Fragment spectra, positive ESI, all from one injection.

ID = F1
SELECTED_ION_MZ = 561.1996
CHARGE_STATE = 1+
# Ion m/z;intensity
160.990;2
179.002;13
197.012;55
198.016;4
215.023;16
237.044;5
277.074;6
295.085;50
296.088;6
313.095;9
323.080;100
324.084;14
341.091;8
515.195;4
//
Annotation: Unassigned. Observed at 3.0 min.

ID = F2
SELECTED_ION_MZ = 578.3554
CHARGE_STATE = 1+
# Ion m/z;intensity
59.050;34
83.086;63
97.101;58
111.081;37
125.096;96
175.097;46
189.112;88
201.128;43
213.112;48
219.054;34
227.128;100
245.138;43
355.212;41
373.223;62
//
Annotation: The ion is C28H52NO11+. Class: Glycerolipids. Observed at 3.5 min.
Fragment ions: 59.050 C3H7O+ | 83.086 C6H11+ | 97.101 C7H13+ | 111.081 C7H11O+ | 125.096 C8H13O+ | 175.097 C8H15O4+ | 189.112 C9H17O4+ | 201.128 C14H17O+ | 213.112 C11H17O4+ | 227.128 C12H19O4+ | 245.138 C12H21O5+ | 355.212 C19H31O6+ | 373.223 C19H33O7+

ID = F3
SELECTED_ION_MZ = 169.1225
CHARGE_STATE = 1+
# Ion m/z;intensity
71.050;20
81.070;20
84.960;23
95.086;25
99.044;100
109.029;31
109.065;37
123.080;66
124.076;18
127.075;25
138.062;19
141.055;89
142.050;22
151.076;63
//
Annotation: Ion C10H17O2+, likely [M+H]+ of C10H16O2; structure open. Observed at 1.8 min.
Fragment ions: 71.050 C4H7O+ (loss of C6H10O) | 81.070 C6H9+ (loss of C4H8O2) | 95.086 C7H11+ (loss of C3H6O2) | 99.044 C5H7O2+ (loss of C5H10) | 109.065 C7H9O+ (loss of C3H8O) | 123.080 C8H11O+ (loss of C2H6O) | 127.075 C7H11O2+ (loss of C3H6)

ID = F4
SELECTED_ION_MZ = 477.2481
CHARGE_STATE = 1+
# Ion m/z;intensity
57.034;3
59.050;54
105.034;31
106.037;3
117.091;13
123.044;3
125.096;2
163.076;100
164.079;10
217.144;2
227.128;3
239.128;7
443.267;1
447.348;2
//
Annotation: Ion C26H37O8+, likely [2M+H]+ of C13H18O4; structure open. Class: Benzene and substituted derivatives. Another ion of the same compound would help confirm this. Observed at 3.0 min.
Fragment ions: 59.050 C3H7O+ | 105.034 C7H5O+ | 117.091 C6H13O2+ | 163.076 C10H11O2+ | 239.128 C13H19O4+

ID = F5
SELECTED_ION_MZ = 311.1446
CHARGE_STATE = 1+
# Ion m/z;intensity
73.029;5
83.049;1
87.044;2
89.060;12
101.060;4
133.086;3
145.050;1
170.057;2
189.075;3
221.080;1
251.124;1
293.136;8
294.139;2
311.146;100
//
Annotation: Formula only (level 4): C11H22N2O8, [M+H]+. Observed at 1.6 min.
Fragment ions: 73.029 C3H5O2+ | 83.049 C5H7O+ | 87.044 C4H7O2+ | 89.060 C4H9O2+ | 101.060 C5H9O2+ | 133.086 C6H13O3+ | 145.050 C6H9O4+ | 170.057 C8H10O4+• | 189.075 C8H13O5+ | 251.124 C9H19N2O6+ (loss of C2H4O2) | 293.136 C11H21N2O7+ (loss of H2O) | 311.146 C11H23N2O8+ (precursor)

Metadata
Sample origin: Homo sapiens
Instrument: Q Exactive
Sample metadata: time: day 9; material: oral cavity swab; extract: ethanol-water (9:1); method: C18 reverse phase, positive ESI, Q Exactive
